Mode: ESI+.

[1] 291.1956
data = [(97.065, 100, "C6H9O+"), (149.096, 88, "C10H13O+"), (291.195, 85, "C18H27O3+ (precursor)"), (175.112, 73, "C12H15O+"), (161.096, 36, "C11H13O+"), (93.070, 34, "C7H9+"), (131.086, 33, "C10H11+"), (119.086, 32, "C9H11+"), (231.138, 32, "C15H19O2+ loss of C3H8O"), (91.054, 29, "C7H7+")]
Which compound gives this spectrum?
Level 3: related to the [M+H]+ ion of 8-[3-oxo-2-[(E)-pent-2-enyl]cyclopenten-1-yl]octanoic acid, CCC=CCC1=C(CCCCCCCC(=O)O)CCC1=O, with -H2 (-2.0157 Da). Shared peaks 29, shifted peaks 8. Likely C18H26O3, observed as [M+H]+. The scaffold is a hypothesis. tR 595 s.

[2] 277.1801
data = [(161.096, 100, "C11H13O+"), (121.065, 66, "C8H9O+"), (119.086, 61, "C9H11+"), (91.054, 60, "C7H7+"), (133.101, 59), (147.081, 55, "C10H11O+"), (93.070, 50, "C7H9+"), (131.086, 44, "C10H11+"), (95.086, 43, "C7H11+"), (245.154, 42)]
Annotation?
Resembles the [M+H]+ spectrum of 4-Androsten-11beta-ol-3,17-dione (CC12CC(O)C3C(CCC4=CC(=O)CCC43C)C1CCC2=O, m/z 303.1955); the precursor differs by -C2H2. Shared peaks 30, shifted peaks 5. Likely C17H24O3, observed as [M+H]+. Treat the relationship as a lead only. tR 606 s.

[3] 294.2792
data = [(262.253, 100, "C18H32N+ loss of CH4O"), (155.143, 82, "C10H19O+"), (171.138, 45), (81.070, 32, "C6H9+"), (294.279, 31, "C19H36NO+ (precursor)"), (85.065, 24, "C5H9O+"), (123.117, 20, "C9H15+"), (107.086, 17, "C8H11+"), (95.086, 15, "C7H11+"), (126.022, 14)]
Best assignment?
Ion C19H36NO+, likely [M+H]+ of C19H35NO; structure open. tR 505 s.

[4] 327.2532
data = [(197.154, 100, "C12H21O2+"), (95.086, 40, "C7H11+"), (239.164, 32, "C14H23O3+ loss of C5H12O"), (81.070, 32, "C6H9+"), (99.044, 30, "C5H7O2+"), (217.195, 24, "C16H25+"), (121.101, 20), (109.101, 18, "C8H13+"), (161.133, 15, "C12H17+"), (235.206, 14, "C16H27O+ loss of C3H8O3")]
What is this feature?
Ion C19H35O4+, likely [M+H]+ of C19H34O4; structure open. tR 584 s.

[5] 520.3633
data = [(184.074, 100, "C9H12O4+•"), (236.150, 11, "C10H22NO5+"), (86.097, 10, "C5H12N+"), (118.050, 8, "C4H8NO3+"), (520.365, 7, "C30H50NO6+ (precursor)"), (125.000, 5), (502.352, 3), (104.107, 2), (145.050, 1)]
What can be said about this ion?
Level 4: C30H50NO6+. tR 585 s.

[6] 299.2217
data = [(133.101, 100), (157.102, 93, "C12H13+"), (81.070, 85, "C6H9+"), (119.086, 84, "C9H11+"), (95.086, 83, "C7H11+"), (121.101, 74), (131.086, 65, "C10H11+"), (105.070, 62, "C8H9+"), (143.086, 61, "C11H11+"), (171.117, 61)]
Which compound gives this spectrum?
The ion is C17H31O4+. Another ion of the same compound would help confirm this. tR 650 s.

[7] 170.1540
data = [(170.154, 100, "C10H20NO+ (precursor)"), (153.128, 47, "C10H17O+ loss of NH3"), (135.117, 41, "C10H15+ loss of H2O + NH3"), (97.065, 18, "C6H9O+ loss of C4H11N"), (81.070, 16, "C6H9+ loss of C4H11NO"), (100.076, 16, "C5H10NO+ loss of C5H10"), (107.086, 16, "C8H11+ loss of C2H9NO"), (111.117, 14, "C8H15+ loss of C2H5NO"), (95.086, 14, "C7H11+ loss of C3H9NO"), (93.070, 13, "C7H9+ loss of C3H11NO")]
Best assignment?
The ion is C10H20NO+. tR 438 s.

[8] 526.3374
data = [(104.107, 100, "C5H14NO+"), (526.338, 74, "C28H48NO8+ (precursor)"), (132.102, 18, "C6H14NO2+"), (86.097, 4, "C5H12N+"), (119.085, 1), (109.065, 1), (93.070, 1), (465.203, 1), (109.101, 1), (121.101, 1)]
What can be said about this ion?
The ion is C28H48NO8+. tR 515 s.

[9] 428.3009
data = [(99.044, 100, "C5H7O2+"), (131.070, 65, "C6H11O3+"), (131.086, 44, "C10H11+"), (129.070, 42, "C10H9+"), (81.070, 42, "C6H9+"), (91.054, 42, "C7H7+"), (117.070, 41, "C9H9+"), (105.070, 39, "C8H9+"), (93.070, 38, "C7H9+"), (101.060, 36, "C5H9O2+")]
Best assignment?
The ion is C23H42NO6+. tR 573 s.

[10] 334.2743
data = [(187.148, 100, "C14H19+"), (131.086, 77, "C10H11+"), (145.101, 69), (117.070, 66, "C9H9+"), (105.070, 59, "C8H9+"), (97.065, 55, "C6H9O+"), (93.070, 54, "C7H9+"), (79.054, 52, "C6H7+"), (95.086, 52, "C7H11+"), (91.054, 52, "C7H7+")]
Which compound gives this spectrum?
Ion C21H36NO2+, likely [M+NH4]+ of C21H32O2; structure open. tR 634 s.

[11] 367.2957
data = [(139.075, 100, "C8H11O2+"), (171.102, 73, "C9H15O3+"), (315.232, 55), (111.080, 39, "C7H11O+"), (93.070, 28, "C7H9+"), (332.259, 26, "C21H34NO2+ loss of H2O + NH3"), (95.086, 25, "C7H11+"), (314.248, 16, "C21H32NO+ loss of 2 H2O + NH3"), (81.070, 16, "C6H9+"), (367.295, 15, "C21H39N2O3+ (precursor)")]
Identity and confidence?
Ion C21H39N2O3+; neutral C21H38N2O3, RDBE 4; structure open. tR 515 s.

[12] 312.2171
data = [(245.154, 100, "C16H21O2+ loss of CH9NO2"), (277.180, 48, "C17H25O3+ loss of H2O + NH3"), (263.164, 47, "C16H23O3+ loss of CH7NO"), (235.133, 46, "C14H19O3+ loss of C3H11NO"), (295.154, 41), (199.148, 41, "C15H19+"), (217.123, 40, "C14H17O2+ loss of C3H13NO2"), (227.143, 39, "C16H19O+ loss of CH11NO3"), (217.158, 35, "C15H21O+ loss of C2H9NO3"), (259.169, 35, "C17H23O2+ loss of 2 H2O + NH3")]
Which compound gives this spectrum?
Ion C17H30NO4+, likely [M+NH4]+ of C17H26O4; structure open. tR 478 s.

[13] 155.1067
data = [(113.096, 100, "C7H13O+ loss of C2H2O"), (97.065, 49, "C6H9O+ loss of C3H6O"), (95.086, 22, "C7H11+ loss of C2H4O2"), (155.107, 14, "C9H15O2+ (precursor)"), (137.096, 3), (95.049, 3), (109.101, 3), (109.065, 2), (81.070, 1)]
Identity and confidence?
The ion is C9H15O2+. tR 468 s.

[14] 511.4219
data = [(198.149, 100, "C11H20NO2+"), (511.421, 65, "C28H55N4O4+ (precursor)"), (170.154, 60, "C10H20NO+"), (314.280, 54, "C17H36N3O2+"), (210.149, 42, "C12H20NO2+"), (424.317, 23, "C23H42N3O4+ loss of C5H13N"), (493.333, 21), (297.254, 19, "C17H33N2O2+"), (209.165, 16, "C12H21N2O+"), (100.112, 14, "C6H14N+")]
What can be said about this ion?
Ion C28H55N4O4+, likely [M+H]+ of C28H54N4O4; structure open. tR 470 s.
Structure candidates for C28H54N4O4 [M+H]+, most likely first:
- CCCCCNC(=O)CCCCC(=O)NCCCCCCNC(=O)CCCCC(=O)NCCCCC (in silico), p=0.17
- something else, p=0.83

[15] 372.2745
data = [(144.066, 100, "C6H10NO3+"), (162.076, 42, "C6H12NO4+"), (84.045, 37, "C4H6NO+"), (102.055, 16, "C4H8NO2+"), (313.321, 6), (116.071, 6, "C5H10NO2+"), (212.165, 5), (95.086, 5, "C7H11+"), (81.070, 4, "C6H9+"), (109.101, 3, "C8H13+")]
Annotation?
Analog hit: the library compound | CCCCCCCCCCCCCC(=O)NC(CCC(=O)O)C(=O)O | [M+H]+ | delta +14.0157 | +CH2. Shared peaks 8, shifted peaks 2. Likely C20H37NO5, observed as [M+H]+. Suggests one more CH2 (methylated form or homolog). The scaffold is a hypothesis. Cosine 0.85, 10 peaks. tR 627 s.

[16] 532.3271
data = [(532.328, 100, "C30H46NO7+ (precursor)"), (514.317, 68, "C30H44NO6+ loss of H2O"), (97.065, 34, "C6H9O+"), (154.086, 33, "C8H12NO2+"), (136.076, 18, "C8H10NO+"), (496.305, 8, "C30H42NO5+ loss of 2 H2O"), (327.196, 7, "C21H27O3+"), (149.096, 7, "C10H13O+"), (168.102, 6, "C9H14NO2+"), (268.154, 6, "C14H22NO4+")]
Identity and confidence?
Ion C30H46NO7+, likely [M+H]+ of C30H45NO7; structure open. tR 533 s.

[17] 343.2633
data = [(343.264, 100, "C23H35O2+ (precursor)"), (133.101, 38), (145.101, 38), (93.070, 33, "C7H9+"), (131.086, 31, "C10H11+"), (121.101, 29), (173.132, 28, "C13H17+"), (81.070, 27, "C6H9+"), (119.085, 26, "C9H11+"), (159.117, 26, "C12H15+")]
Identity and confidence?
The ion is C23H35O2+. Likely class: Fatty Acyls. tR 676 s.

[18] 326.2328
data = [(155.107, 100, "C9H15O2+"), (259.169, 16, "C17H23O2+ loss of CH9NO2"), (113.096, 16, "C7H13O+"), (97.065, 13, "C6H9O+"), (309.170, 10), (95.086, 9, "C7H11+"), (241.159, 9, "C17H21O+ loss of CH11NO3"), (109.065, 8, "C7H9O+"), (133.101, 8), (121.101, 8)]
Annotation?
The ion is C18H32NO4+. tR 514 s.

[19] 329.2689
data = [(117.055, 100, "C5H9O3+"), (121.101, 73), (81.070, 73, "C6H9+"), (95.086, 67, "C7H11+"), (219.211, 56, "C16H27+"), (135.117, 54, "C10H15+"), (93.070, 53, "C7H9+"), (237.222, 46, "C16H29O+ loss of C3H8O3"), (311.258, 46, "C19H35O3+ loss of H2O"), (105.070, 43, "C8H9+")]
Which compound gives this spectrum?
The ion is C19H37O4+. Likely class: Glycerolipids. tR 603 s.

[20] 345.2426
data = [(345.243, 100, "C22H33O3+ (precursor)"), (93.070, 80, "C7H9+"), (95.086, 76, "C7H11+"), (145.101, 61), (91.054, 57, "C7H7+"), (131.086, 55, "C10H11+"), (129.070, 54, "C10H9+"), (119.086, 52, "C9H11+"), (105.070, 51, "C8H9+"), (79.054, 49, "C6H7+")]
Identity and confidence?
Level 3: related to the [M+H]+ ion of Corticosterone, CC12CCC(=O)C=C1CCC1C2C(O)CC2(C)C(C(=O)CO)CCC12, with +CH2 -O (-1.9793 Da). (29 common, 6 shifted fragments) Formula C22H32O3, [M+H]+. Treat the relationship as a lead only. tR 650 s.

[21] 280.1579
data = [(126.022, 100, "C2H8NO3S+"), (262.126, 17), (263.165, 13), (81.070, 10, "C6H9+"), (95.086, 8, "C7H11+"), (140.053, 8), (190.123, 7), (263.129, 6), (262.253, 6), (137.096, 6)]
Annotation?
Level 3: C12H25NO4S | [M+H]+ | Tau-C10:0 or isomer | CCCCCCCCCC(=O)NCCS(=O)(=O)O. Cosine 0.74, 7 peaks. tR 456 s.

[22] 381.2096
data = [(131.086, 100, "C10H11+"), (93.070, 96, "C7H9+"), (105.070, 94, "C8H9+"), (91.054, 85, "C7H7+"), (133.065, 70, "C9H9O+"), (145.101, 69), (121.065, 68, "C8H9O+"), (119.086, 67, "C9H11+"), (157.101, 65, "C12H13+"), (133.101, 56)]
Best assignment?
Precursor ion composition C21H33O4S+; no structure assigned. tR 624 s.

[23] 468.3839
data = [(468.384, 100, "C31H50NO2+ (precursor)"), (290.248, 33, "C19H32NO+"), (450.373, 19, "C31H48NO+ loss of H2O"), (433.185, 5), (107.086, 5, "C8H11+"), (95.086, 4, "C7H11+"), (415.216, 4), (150.128, 4, "C10H16N+"), (81.070, 4, "C6H9+"), (109.101, 4, "C8H13+")]
What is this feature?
Best ion formula, uncertain: C31H50NO2+. tR 445 s.

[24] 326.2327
data = [(294.207, 100, "C17H28NO3+ loss of CH4O"), (155.107, 100, "C9H15O2+"), (149.133, 75, "C11H17+"), (266.212, 41, "C16H28NO2+ loss of C2H4O2"), (184.170, 36, "C11H22NO+"), (326.232, 30, "C18H32NO4+ (precursor)"), (167.070, 28, "C9H11O3+"), (113.096, 26, "C7H13O+"), (277.144, 25), (291.195, 24, "C18H27O3+ loss of H2O + NH3")]
What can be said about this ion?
The ion is C18H32NO4+. tR 480 s.

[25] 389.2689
data = [(87.081, 100, "C5H11O+"), (81.070, 91, "C6H9+"), (95.086, 76, "C7H11+"), (117.070, 58, "C9H9+"), (119.086, 57, "C9H11+"), (131.086, 53, "C10H11+"), (91.054, 53, "C7H7+"), (79.055, 51, "C6H7+"), (353.209, 51), (105.070, 51, "C8H9+")]
Annotation?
The ion is C24H37O4+. tR 645 s.

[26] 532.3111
data = [(145.101, 100), (229.159, 75, "C16H21O+"), (131.086, 69, "C10H11+"), (211.148, 67, "C16H19+"), (321.206, 67, "C19H29O4+"), (169.101, 33, "C13H13+"), (143.086, 27, "C11H11+"), (201.164, 24, "C15H21+"), (133.101, 23), (117.070, 23, "C9H9+")]
Annotation?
Ion C26H46NO10+, likely [M+NH4]+ of C26H42O10; structure open. tR 503 s.

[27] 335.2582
data = [(303.232, 100, "C20H31O2+ loss of CH4O"), (133.101, 79), (275.237, 28, "C19H31O+ loss of C2H4O2"), (202.135, 16), (109.101, 10, "C8H13+"), (205.159, 9, "C14H21O+"), (105.070, 9, "C8H9+"), (107.086, 9, "C8H11+"), (147.117, 8, "C11H15+"), (121.101, 7)]
Which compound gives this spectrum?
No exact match. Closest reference: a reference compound, C=C1CCC2C(C)(C)CCCC2(C)C1CCC(=CC(=O)OC)COC(C)=O ([M+H]+ 377.2686), shifted by -42.0106 (-C2H2O). (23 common, 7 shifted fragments) Likely C21H34O3, observed as [M+H]+. Treat the relationship as a lead only. tR 657 s.

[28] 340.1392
data = [(305.103, 100, "C16H17O6+ loss of H2O + NH3"), (305.174, 42), (273.076, 31, "C15H13O5+ loss of CH9NO2"), (323.185, 30), (245.081, 25, "C14H13O4+ loss of C2H9NO3"), (323.148, 18), (201.091, 17, "C13H13O2+"), (287.164, 17), (277.107, 16, "C15H17O5+ loss of CH5NO2"), (193.086, 15, "C11H13O3+")]
Best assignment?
Ion C16H22NO7+, likely [M+NH4]+ of C16H18O7; structure open. tR 470 s.

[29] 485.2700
data = [(139.016, 100), (285.243, 65), (201.035, 50), (95.086, 8, "C7H11+"), (81.070, 6, "C6H9+"), (226.180, 6), (109.101, 5, "C8H13+"), (98.984, 5, "H4O4P+"), (85.101, 4), (313.275, 4)]
Which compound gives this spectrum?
Formula C23H38FN4O4P ([M+H]+), rings plus double bonds: 7. No structure assigned. tR 563 s.

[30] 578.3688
data = [(104.107, 100, "C5H14NO+"), (578.370, 40, "C32H52NO8+ (precursor)"), (560.359, 26, "C32H50NO7+ loss of H2O"), (132.102, 19, "C6H14NO2+"), (86.097, 5, "C5H12N+"), (184.073, 2), (93.070, 1), (119.086, 1), (81.070, 1), (107.086, 1)]
Best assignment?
Best ion formula, uncertain: C32H52NO8+. tR 528 s.

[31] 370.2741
data = [(370.274, 100, "C24H36NO2+ (precursor)"), (117.070, 64, "C9H9+"), (131.086, 55, "C10H11+"), (183.117, 47, "C14H15+"), (91.054, 45, "C7H7+"), (201.128, 42, "C14H17O+"), (133.101, 40), (157.101, 38, "C12H13+"), (145.101, 35), (173.133, 32, "C13H17+")]
Identity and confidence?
Best ion formula, uncertain: C24H36NO2+. tR 453 s.

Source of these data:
Source given for the study: Ocean Environmental Samples
MS platform: Q Exactive
Study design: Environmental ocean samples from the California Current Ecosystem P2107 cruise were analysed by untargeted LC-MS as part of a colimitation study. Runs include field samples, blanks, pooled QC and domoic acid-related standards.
Method: Q Exactive
Project: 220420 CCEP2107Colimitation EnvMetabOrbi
Keywords: Ocean
